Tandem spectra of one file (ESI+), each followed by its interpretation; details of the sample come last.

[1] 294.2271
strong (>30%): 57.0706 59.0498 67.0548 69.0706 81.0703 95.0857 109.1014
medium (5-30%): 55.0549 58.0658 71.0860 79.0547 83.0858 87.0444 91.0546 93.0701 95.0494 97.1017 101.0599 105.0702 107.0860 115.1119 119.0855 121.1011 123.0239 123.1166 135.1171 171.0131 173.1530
Ion formula C14H32NO5+; adduct and structure open. Confidence 0.92. Observed at 177 s.
Assigned peaks: m/z 173.1530 C10H21O2+ | m/z 135.1171 C10H15+ | m/z 123.1166 C9H15+ | m/z 121.1011 C9H13+ | m/z 119.0855 C9H11+ | m/z 115.1119 C7H15O+ | m/z 109.1014 C8H13+ | m/z 107.0860 C8H11+ | m/z 105.0702 C8H9+ | m/z 101.0599 C5H9O2+ | m/z 97.1017 C7H13+ | m/z 95.0857 C7H11+ | m/z 95.0494 C6H7O+ | m/z 93.0701 C7H9+ | m/z 91.0546 C7H7+ | m/z 87.0444 C4H7O2+ | m/z 83.0858 C6H11+ | m/z 81.0703 C6H9+ | m/z 79.0547 C6H7+ | m/z 71.0860 C5H11+ | m/z 69.0706 C5H9+ | m/z 67.0548 C5H7+ | m/z 59.0498 C3H7O+ | m/z 57.0706 C4H9+ | m/z 55.0549 C4H7+

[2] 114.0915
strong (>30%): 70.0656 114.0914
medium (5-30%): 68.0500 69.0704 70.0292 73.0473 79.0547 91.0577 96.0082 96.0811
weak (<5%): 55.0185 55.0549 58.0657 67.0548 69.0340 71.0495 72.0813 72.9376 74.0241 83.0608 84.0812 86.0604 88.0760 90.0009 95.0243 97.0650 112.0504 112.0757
Ion formula C6H12NO+; adduct and structure open. Confidence 0.93. Observed at 194 s.
Assigned peaks: m/z 114.0914 precursor | m/z 97.0650 C6H9O+ (NH3 lost) | m/z 96.0811 C6H10N+ (H2O lost) | m/z 88.0760 C4H10NO+ (C2H2 lost) | m/z 86.0604 C4H8NO+ (C2H4 lost) | m/z 84.0812 C5H10N+ (CH2O lost) | m/z 79.0547 C6H7+ (H2O + NH3 lost) | m/z 72.0813 C4H10N+ (C2H2O lost) | m/z 71.0495 C4H7O+ (C2H5N lost) | m/z 70.0656 C4H8N+ (C2H4O lost) | m/z 70.0292 C3H4NO+ (C3H8 lost) | m/z 69.0704 C5H9+ (CH3NO lost) | m/z 69.0340 C4H5O+ (C2H7N lost) | m/z 68.0500 C4H6N+ (C2H6O lost) | m/z 67.0548 C5H7+ (CH5NO lost)

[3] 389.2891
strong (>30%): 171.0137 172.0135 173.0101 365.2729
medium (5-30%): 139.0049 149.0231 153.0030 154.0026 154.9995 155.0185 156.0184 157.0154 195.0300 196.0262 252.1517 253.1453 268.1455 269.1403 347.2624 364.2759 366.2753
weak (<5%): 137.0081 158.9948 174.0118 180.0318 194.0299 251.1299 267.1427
Unknown. Observed at 199 s.

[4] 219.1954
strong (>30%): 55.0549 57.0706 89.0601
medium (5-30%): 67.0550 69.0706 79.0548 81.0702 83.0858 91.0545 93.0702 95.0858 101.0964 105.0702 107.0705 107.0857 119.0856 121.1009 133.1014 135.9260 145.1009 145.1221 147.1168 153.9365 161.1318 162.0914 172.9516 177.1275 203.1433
Likely formula C12H26O3 ([M+H]+, ion C12H27O3+). Likely class: Organooxygen compounds. Confidence 0.96. Observed at 177 s.
Candidates for C12H26O3 [M+H]+, with the chance of each: 1-[2-(2-butoxyethoxy)ethoxy]butane, CCCCOCCOCCOCCCC, p=0.48 | other, p=0.52
Assigned peaks: m/z 145.1221 C8H17O2+ (C4H10O lost) | m/z 121.1009 C9H13+ (C3H14O3 lost) | m/z 107.0857 C8H11+ | m/z 107.0705 C4H11O3+ | m/z 101.0964 C6H13O+ | m/z 95.0858 C7H11+ | m/z 93.0702 C7H9+ | m/z 83.0858 C6H11+ | m/z 81.0702 C6H9+ | m/z 79.0548 C6H7+ | m/z 69.0706 C5H9+ | m/z 67.0550 C5H7+ | m/z 57.0706 C4H9+ | m/z 55.0549 C4H7+

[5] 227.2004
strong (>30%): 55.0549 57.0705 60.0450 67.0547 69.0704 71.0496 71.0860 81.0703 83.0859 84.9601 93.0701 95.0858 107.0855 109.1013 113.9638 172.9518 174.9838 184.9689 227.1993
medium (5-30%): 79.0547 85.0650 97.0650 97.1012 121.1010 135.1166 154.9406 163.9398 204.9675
Likely formula C14H26O2 ([M+H]+, ion C14H27O2+). Confidence 0.95. Observed at 131 s.
Assigned peaks: m/z 227.1993 precursor | m/z 121.1010 C9H13+ | m/z 109.1013 C8H13+ | m/z 107.0855 C8H11+ | m/z 97.1012 C7H13+ | m/z 97.0650 C6H9O+ | m/z 95.0858 C7H11+ | m/z 93.0701 C7H9+ | m/z 85.0650 C5H9O+ | m/z 83.0859 C6H11+ | m/z 81.0703 C6H9+ | m/z 79.0547 C6H7+ | m/z 71.0860 C5H11+ | m/z 71.0496 C4H7O+ | m/z 69.0704 C5H9+ | m/z 67.0547 C5H7+ | m/z 57.0705 C4H9+ | m/z 55.0549 C4H7+

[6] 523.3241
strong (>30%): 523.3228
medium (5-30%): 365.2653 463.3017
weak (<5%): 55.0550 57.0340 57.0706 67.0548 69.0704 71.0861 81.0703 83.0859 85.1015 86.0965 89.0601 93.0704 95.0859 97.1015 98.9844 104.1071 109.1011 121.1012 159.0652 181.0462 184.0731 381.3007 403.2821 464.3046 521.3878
Likely formula C27H48O8 ([M+Na]+, ion C27H48NaO8+). Confidence 0.93. Observed at 205 s.
Candidates for C27H48O8 [M+Na]+, with the chance of each: 2,3-diacetyloxypropyl 12-acetyloxyoctadecanoate, CCCCCCC(CCCCCCCCCCC(=O)OCC(COC(C)=O)OC(C)=O)OC(C)=O, p=0.18 | CCCCCCCC(CCCCCCCCCC(=O)OCC(COC(C)=O)OC(C)=O)OC(C)=O, p=0.09 | 2,3-diacetyloxypropyl 3-acetyloxyoctadecanoate, CCCCCCCCCCCCCCCC(CC(=O)OCC(COC(C)=O)OC(C)=O)OC(C)=O, p=0.05 | 1,3-diacetyloxypropan-2-yl 12-acetyloxyoctadecanoate, CCCCCCC(CCCCCCCCCCC(=O)OC(COC(C)=O)COC(C)=O)OC(C)=O, p=0.05 | 1,3-diacetyloxypropan-2-yl 9-acetyloxyoctadecanoate, CCCCCCCCCC(CCCCCCCC(=O)OC(COC(C)=O)COC(C)=O)OC(C)=O, p=0.04 | other, p=0.59
Assigned peaks: m/z 523.3228 precursor | m/z 463.3017 C25H44NaO6+ (C2H4O2 lost) | m/z 403.2821 C23H40NaO4+ | m/z 381.3007 C23H41O4+ | m/z 365.2653 C20H38NaO4+ | m/z 184.0731 C9H12O4+• | m/z 181.0462 C7H10NaO4+ | m/z 159.0652 C7H11O4+ | m/z 121.1012 C9H13+ | m/z 109.1011 C8H13+ | m/z 97.1015 C7H13+ | m/z 95.0859 C7H11+ | m/z 93.0704 C7H9+ | m/z 85.1015 C6H13+ | m/z 83.0859 C6H11+ | m/z 81.0703 C6H9+ | m/z 71.0861 C5H11+ | m/z 69.0704 C5H9+ | m/z 67.0548 C5H7+ | m/z 57.0706 C4H9+ | m/z 57.0340 C3H5O+ | m/z 55.0550 C4H7+

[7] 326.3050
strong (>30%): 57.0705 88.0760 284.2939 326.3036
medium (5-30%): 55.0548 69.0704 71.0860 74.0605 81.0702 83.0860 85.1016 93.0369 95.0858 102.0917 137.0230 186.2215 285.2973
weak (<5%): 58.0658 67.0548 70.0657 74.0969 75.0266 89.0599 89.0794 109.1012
Ion formula C20H40NO2+; adduct and structure open. Confidence 0.99. Observed at 203 s.
Assigned peaks: m/z 326.3036 precursor | m/z 284.2939 C18H38NO+ (C2H2O lost) | m/z 186.2215 C12H28N+ | m/z 102.0917 C5H12NO+ | m/z 95.0858 C7H11+ | m/z 88.0760 C4H10NO+ | m/z 85.1016 C6H13+ | m/z 83.0860 C6H11+ | m/z 81.0702 C6H9+ | m/z 74.0605 C3H8NO+ | m/z 71.0860 C5H11+ | m/z 70.0657 C4H8N+ | m/z 69.0704 C5H9+ | m/z 58.0658 C3H8N+ | m/z 57.0705 C4H9+ | m/z 55.0548 C4H7+

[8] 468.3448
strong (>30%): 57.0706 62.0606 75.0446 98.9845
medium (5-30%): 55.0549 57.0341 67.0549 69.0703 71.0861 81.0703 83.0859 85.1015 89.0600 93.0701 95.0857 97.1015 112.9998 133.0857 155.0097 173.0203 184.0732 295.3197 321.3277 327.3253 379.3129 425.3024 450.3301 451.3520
Ion formula C23H51NO6P+; adduct and structure open. Likely class: Glycerophospholipids. Confidence 1.00. Observed at 182 s.
Assigned peaks: m/z 425.3024 C21H46O6P+ (C2H5N lost) | m/z 327.3253 C21H43O2+ | m/z 184.0732 C5H15NO4P+ | m/z 173.0203 C3H10O6P+ | m/z 155.0097 C3H8O5P+ | m/z 112.9998 CH6O4P+ | m/z 98.9845 H4O4P+ | m/z 97.1015 C7H13+ | m/z 95.0857 C7H11+ | m/z 93.0701 C7H9+ | m/z 85.1015 C6H13+ | m/z 83.0859 C6H11+ | m/z 81.0703 C6H9+ | m/z 75.0446 C3H7O2+ | m/z 71.0861 C5H11+ | m/z 69.0703 C5H9+ | m/z 67.0549 C5H7+ | m/z 62.0606 C2H8NO+ | m/z 57.0706 C4H9+ | m/z 57.0341 C3H5O+ | m/z 55.0549 C4H7+

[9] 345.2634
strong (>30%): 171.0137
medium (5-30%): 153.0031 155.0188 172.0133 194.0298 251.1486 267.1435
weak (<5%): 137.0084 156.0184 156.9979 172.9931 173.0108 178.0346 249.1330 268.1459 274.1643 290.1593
Not annotated. Observed at 209 s.

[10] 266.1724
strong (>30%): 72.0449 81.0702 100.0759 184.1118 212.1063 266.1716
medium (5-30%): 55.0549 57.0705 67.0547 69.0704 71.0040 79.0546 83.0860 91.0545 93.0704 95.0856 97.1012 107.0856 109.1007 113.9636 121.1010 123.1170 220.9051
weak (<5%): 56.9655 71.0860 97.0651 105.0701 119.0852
Ion formula C13H25NNaO3+; adduct and structure open. This ion alone may not settle the call. Confidence 0.98. Observed at 157 s.
Assigned peaks: m/z 266.1716 precursor | m/z 123.1170 C9H15+ | m/z 121.1010 C9H13+ | m/z 119.0852 C9H11+ | m/z 109.1007 C8H13+ | m/z 107.0856 C8H11+ | m/z 105.0701 C8H9+ | m/z 100.0759 C5H10NO+ | m/z 97.1012 C7H13+ | m/z 97.0651 C6H9O+ | m/z 95.0856 C7H11+ | m/z 93.0704 C7H9+ | m/z 91.0545 C7H7+ | m/z 83.0860 C6H11+ | m/z 81.0702 C6H9+ | m/z 79.0546 C6H7+ | m/z 72.0449 C3H6NO+ | m/z 71.0860 C5H11+ | m/z 69.0704 C5H9+ | m/z 67.0547 C5H7+ | m/z 57.0705 C4H9+ | m/z 55.0549 C4H7+

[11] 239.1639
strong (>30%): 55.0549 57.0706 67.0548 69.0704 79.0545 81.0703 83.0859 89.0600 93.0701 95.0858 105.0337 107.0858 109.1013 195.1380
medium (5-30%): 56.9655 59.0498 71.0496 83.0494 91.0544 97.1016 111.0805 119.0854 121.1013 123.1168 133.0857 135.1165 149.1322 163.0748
Likely formula C14H22O3 ([M+H]+, ion C14H23O3+). Confidence 0.84. Observed at 171 s.
Assigned peaks: m/z 195.1380 C12H19O2+ (C2H4O lost) | m/z 149.1322 C11H17+ (C3H6O3 lost) | m/z 135.1165 C10H15+ | m/z 123.1168 C9H15+ | m/z 121.1013 C9H13+ | m/z 119.0854 C9H11+ | m/z 111.0805 C7H11O+ | m/z 109.1013 C8H13+ | m/z 107.0858 C8H11+ | m/z 105.0337 C7H5O+ | m/z 97.1016 C7H13+ | m/z 95.0858 C7H11+ | m/z 93.0701 C7H9+ | m/z 91.0544 C7H7+ | m/z 83.0859 C6H11+ | m/z 83.0494 C5H7O+ | m/z 81.0703 C6H9+ | m/z 79.0545 C6H7+ | m/z 71.0496 C4H7O+ | m/z 69.0704 C5H9+ | m/z 67.0548 C5H7+ | m/z 59.0498 C3H7O+ | m/z 57.0706 C4H9+ | m/z 55.0549 C4H7+

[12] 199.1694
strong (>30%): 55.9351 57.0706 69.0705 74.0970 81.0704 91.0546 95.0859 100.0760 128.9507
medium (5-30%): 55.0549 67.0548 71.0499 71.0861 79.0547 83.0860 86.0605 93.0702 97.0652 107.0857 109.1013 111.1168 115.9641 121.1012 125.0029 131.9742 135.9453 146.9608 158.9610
Ion formula C12H23O2+; adduct and structure open. Confidence 0.97. Observed at 175 s.
Assigned peaks: m/z 121.1012 C9H13+ (C3H10O2 lost) | m/z 111.1168 C8H15+ (C4H8O2 lost) | m/z 109.1013 C8H13+ (C4H10O2 lost) | m/z 107.0857 C8H11+ (C4H12O2 lost) | m/z 97.0652 C6H9O+ | m/z 95.0859 C7H11+ | m/z 93.0702 C7H9+ | m/z 91.0546 C7H7+ | m/z 83.0860 C6H11+ | m/z 81.0704 C6H9+ | m/z 79.0547 C6H7+ | m/z 71.0861 C5H11+ | m/z 71.0499 C4H7O+ | m/z 69.0705 C5H9+ | m/z 67.0548 C5H7+ | m/z 57.0706 C4H9+ | m/z 55.0549 C4H7+

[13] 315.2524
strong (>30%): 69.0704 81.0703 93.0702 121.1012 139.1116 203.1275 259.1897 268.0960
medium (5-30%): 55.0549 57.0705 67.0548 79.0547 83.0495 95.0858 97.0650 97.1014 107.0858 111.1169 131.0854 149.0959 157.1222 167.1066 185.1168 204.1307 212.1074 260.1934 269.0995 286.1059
C18H34O4, seen as [M+H]+. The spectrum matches Dibutyl sebacate, CCCCOC(=O)CCCCCCCCC(=O)OCCCC (MSI level 2). (Lipids and lipid-like molecules / Fatty Acyls). Observed at 193 s.
Assigned peaks: m/z 259.1897 C14H27O4+ from *OC(=O)CCCCCCCCC(=O)OCCCC | m/z 203.1275 C10H19O4+ | m/z 185.1168 C10H17O3+ | m/z 167.1066 C10H15O2+ | m/z 157.1222 C9H17O2+ from *CCCCC(=O)OCCCC | m/z 149.0959 C10H13O+ | m/z 139.1116 C9H15O+ | m/z 131.0854 C10H11+ | m/z 121.1012 C9H13+ | m/z 111.1169 C8H15+ | m/z 107.0858 C8H11+ | m/z 97.1014 C7H13+ | m/z 97.0650 C6H9O+ | m/z 95.0858 C7H11+ | m/z 93.0702 C7H9+ | m/z 83.0495 C5H7O+ | m/z 81.0703 C6H9+ | m/z 79.0547 C6H7+ | m/z 69.0704 C5H9+ | m/z 67.0548 C5H7+ | m/z 57.0705 C4H9+ from *CCCC | m/z 55.0549 C4H7+

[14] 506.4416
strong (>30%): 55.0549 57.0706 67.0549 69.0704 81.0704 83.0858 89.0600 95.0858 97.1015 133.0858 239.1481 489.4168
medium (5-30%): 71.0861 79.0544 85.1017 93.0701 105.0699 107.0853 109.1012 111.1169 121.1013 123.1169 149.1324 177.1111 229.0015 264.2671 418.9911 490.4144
Ion formula C28H60NO6+; adduct and structure open. Likely class: Organooxygen compounds. Confidence 1.00. Observed at 207 s.
Assigned peaks: m/z 489.4168 C28H57O6+ (NH3 lost) | m/z 239.1481 C10H23O6+ | m/z 149.1324 C11H17+ | m/z 123.1169 C9H15+ | m/z 121.1013 C9H13+ | m/z 111.1169 C8H15+ | m/z 109.1012 C8H13+ | m/z 107.0853 C8H11+ | m/z 105.0699 C8H9+ | m/z 97.1015 C7H13+ | m/z 95.0858 C7H11+ | m/z 93.0701 C7H9+ | m/z 85.1017 C6H13+ | m/z 83.0858 C6H11+ | m/z 81.0704 C6H9+ | m/z 79.0544 C6H7+ | m/z 71.0861 C5H11+ | m/z 69.0704 C5H9+ | m/z 67.0549 C5H7+ | m/z 57.0706 C4H9+ | m/z 55.0549 C4H7+

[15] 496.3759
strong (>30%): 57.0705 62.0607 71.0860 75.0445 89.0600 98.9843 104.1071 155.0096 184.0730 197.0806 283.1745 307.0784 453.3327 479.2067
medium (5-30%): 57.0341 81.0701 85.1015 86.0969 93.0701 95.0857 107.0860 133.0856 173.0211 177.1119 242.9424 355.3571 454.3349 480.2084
Ion formula C25H55NO6P+; adduct and structure open. Likely class: Glycerophospholipids. Confidence 1.00. Observed at 187 s.
Assigned peaks: m/z 453.3327 C23H50O6P+ (C2H5N lost) | m/z 355.3571 C23H47O2+ | m/z 184.0730 C5H15NO4P+ | m/z 173.0211 C3H10O6P+ | m/z 155.0096 C3H8O5P+ | m/z 107.0860 C8H11+ | m/z 104.1071 C5H14NO+ | m/z 98.9843 H4O4P+ | m/z 95.0857 C7H11+ | m/z 93.0701 C7H9+ | m/z 86.0969 C5H12N+ | m/z 85.1015 C6H13+ | m/z 81.0701 C6H9+ | m/z 75.0445 C3H7O2+ | m/z 71.0860 C5H11+ | m/z 62.0607 C2H8NO+ | m/z 57.0705 C4H9+ | m/z 57.0341 C3H5O+

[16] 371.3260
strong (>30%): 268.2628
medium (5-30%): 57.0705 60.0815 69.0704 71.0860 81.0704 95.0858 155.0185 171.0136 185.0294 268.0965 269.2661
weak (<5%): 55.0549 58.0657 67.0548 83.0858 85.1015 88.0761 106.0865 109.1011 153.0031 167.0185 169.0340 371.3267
Ion formula C21H43N2O3+; adduct and structure open. Confidence 0.99. Observed at 168 s.
Assigned peaks: m/z 371.3267 precursor | m/z 268.2628 C17H34NO+ | m/z 109.1011 C8H13+ | m/z 95.0858 C7H11+ | m/z 88.0761 C4H10NO+ | m/z 81.0704 C6H9+ | m/z 71.0860 C5H11+ | m/z 69.0704 C5H9+ | m/z 60.0815 C3H10N+ | m/z 57.0705 C4H9+

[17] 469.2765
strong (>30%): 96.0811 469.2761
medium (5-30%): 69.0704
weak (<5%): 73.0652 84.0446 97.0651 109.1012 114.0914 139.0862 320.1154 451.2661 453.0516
Likely formula C21H36N6O6 ([M+H]+, ion C21H37N6O6+). Likely class: Fatty Acyls. Confidence 0.91. Observed at 144 s.
Candidates for C21H36N6O6 [M+H]+, with the chance of each: O=C(O)CCCCCNc1nc(NCCCCCC(=O)O)nc(NCCCCCC(=O)O)n1, p=0.45 | O=COCCCCCNc1nc(NCCCCCC(=O)O)nc(NCCCCCC(=O)O)n1, p=0.04 | other, p=0.51
Assigned peaks: m/z 469.2761 precursor | m/z 451.2661 C21H35N6O5+ (H2O lost) | m/z 139.0862 C7H11N2O+ | m/z 114.0914 C6H12NO+ | m/z 109.1012 C8H13+ | m/z 97.0651 C6H9O+ | m/z 96.0811 C6H10N+ | m/z 73.0652 C4H9O+ | m/z 69.0704 C5H9+

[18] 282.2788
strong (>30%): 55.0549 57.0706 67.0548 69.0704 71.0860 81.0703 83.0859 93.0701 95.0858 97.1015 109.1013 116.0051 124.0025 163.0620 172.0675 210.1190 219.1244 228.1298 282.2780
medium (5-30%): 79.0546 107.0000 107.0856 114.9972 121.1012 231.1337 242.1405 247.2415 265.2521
Ion formula C18H36NO+; adduct and structure open. Confidence 1.00. Observed at 180 s.
Assigned peaks: m/z 282.2780 precursor | m/z 265.2521 C18H33O+ (NH3 lost) | m/z 247.2415 C18H31+ (H2O + NH3 lost) | m/z 121.1012 C9H13+ | m/z 109.1013 C8H13+ | m/z 107.0856 C8H11+ | m/z 97.1015 C7H13+ | m/z 95.0858 C7H11+ | m/z 93.0701 C7H9+ | m/z 83.0859 C6H11+ | m/z 81.0703 C6H9+ | m/z 79.0546 C6H7+ | m/z 71.0860 C5H11+ | m/z 69.0704 C5H9+ | m/z 67.0548 C5H7+ | m/z 57.0706 C4H9+ | m/z 55.0549 C4H7+

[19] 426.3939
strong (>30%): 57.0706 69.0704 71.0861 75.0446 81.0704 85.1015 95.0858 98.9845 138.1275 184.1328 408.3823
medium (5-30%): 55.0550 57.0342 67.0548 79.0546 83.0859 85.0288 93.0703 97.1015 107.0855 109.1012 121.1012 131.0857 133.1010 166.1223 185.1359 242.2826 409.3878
Likely formula C26H51NO3 ([M+H]+, ion C26H52NO3+). Confidence 0.98. Observed at 205 s.
Candidates for C26H51NO3 [M+H]+, with the chance of each: CCCCCCCCCCCCCCCCNC(=O)CCCCCCCCC(=O)O (in silico), p=0.15 | other, p=0.85
Assigned peaks: m/z 408.3823 C26H50NO2+ (H2O lost) | m/z 184.1328 C10H18NO2+ | m/z 166.1223 C10H16NO+ | m/z 138.1275 C9H16N+ | m/z 133.1010 C10H13+ | m/z 131.0857 C10H11+ | m/z 121.1012 C9H13+ | m/z 109.1012 C8H13+ | m/z 107.0855 C8H11+ | m/z 97.1015 C7H13+ | m/z 95.0858 C7H11+ | m/z 93.0703 C7H9+ | m/z 85.1015 C6H13+ | m/z 85.0288 C4H5O2+ | m/z 83.0859 C6H11+ | m/z 81.0704 C6H9+ | m/z 79.0546 C6H7+ | m/z 75.0446 C3H7O2+ | m/z 71.0861 C5H11+ | m/z 69.0704 C5H9+ | m/z 67.0548 C5H7+ | m/z 57.0706 C4H9+ | m/z 57.0342 C3H5O+ | m/z 55.0550 C4H7+

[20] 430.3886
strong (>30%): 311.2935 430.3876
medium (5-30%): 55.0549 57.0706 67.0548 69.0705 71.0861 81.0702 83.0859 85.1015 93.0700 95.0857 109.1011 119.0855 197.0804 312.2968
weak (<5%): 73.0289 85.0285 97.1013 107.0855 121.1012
Ion formula C25H52NO4+; adduct and structure open. Confidence 0.93. Observed at 184 s.
Candidates for C25H52NO4 [M]+, with the chance of each: bis(2-hydroxyethyl)-methyl-(2-octadecanoyloxyethyl)azanium, CCCCCCCCCCCCCCCCCC(=O)OCC[N+](C)(CCO)CCO, p=0.36 | other, p=0.64
Assigned peaks: m/z 430.3876 precursor | m/z 311.2935 C20H39O2+ | m/z 119.0855 C9H11+ | m/z 109.1011 C8H13+ | m/z 107.0855 C8H11+ | m/z 97.1013 C7H13+ | m/z 95.0857 C7H11+ | m/z 93.0700 C7H9+ | m/z 85.1015 C6H13+ | m/z 83.0859 C6H11+ | m/z 81.0702 C6H9+ | m/z 71.0861 C5H11+ | m/z 69.0705 C5H9+ | m/z 67.0548 C5H7+ | m/z 57.0706 C4H9+ | m/z 55.0549 C4H7+

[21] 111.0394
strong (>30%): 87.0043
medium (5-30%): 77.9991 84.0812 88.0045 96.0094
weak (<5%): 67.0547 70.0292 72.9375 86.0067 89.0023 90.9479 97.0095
No confident match or formula. Observed at 155 s.

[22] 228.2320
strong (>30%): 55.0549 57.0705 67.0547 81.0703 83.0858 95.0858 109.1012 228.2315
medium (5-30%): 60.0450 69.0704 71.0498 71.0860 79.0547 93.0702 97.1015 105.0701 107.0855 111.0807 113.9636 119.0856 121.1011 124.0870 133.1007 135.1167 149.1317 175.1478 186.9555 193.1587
Likely formula C14H29NO ([M+H]+, ion C14H30NO+). Confidence 0.94. Observed at 161 s.
Candidates for C14H29NO [M+H]+, with the chance of each: 2-aminotetradec-3-en-1-ol, CCCCCCCCCCC=CC(N)CO, p=0.27 | other, p=0.73
Assigned peaks: m/z 228.2315 precursor | m/z 121.1011 C9H13+ | m/z 111.0807 C7H11O+ | m/z 109.1012 C8H13+ | m/z 107.0855 C8H11+ | m/z 97.1015 C7H13+ | m/z 95.0858 C7H11+ | m/z 93.0702 C7H9+ | m/z 83.0858 C6H11+ | m/z 81.0703 C6H9+ | m/z 79.0547 C6H7+ | m/z 71.0860 C5H11+ | m/z 71.0498 C4H7O+ | m/z 69.0704 C5H9+ | m/z 67.0547 C5H7+ | m/z 60.0450 C2H6NO+ | m/z 57.0705 C4H9+ | m/z 55.0549 C4H7+

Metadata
MS platform: Q Exactive Plus
Preparation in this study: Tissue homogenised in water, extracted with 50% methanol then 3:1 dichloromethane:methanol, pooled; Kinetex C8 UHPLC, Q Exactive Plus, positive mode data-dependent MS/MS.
Run type: pooled QC
Method: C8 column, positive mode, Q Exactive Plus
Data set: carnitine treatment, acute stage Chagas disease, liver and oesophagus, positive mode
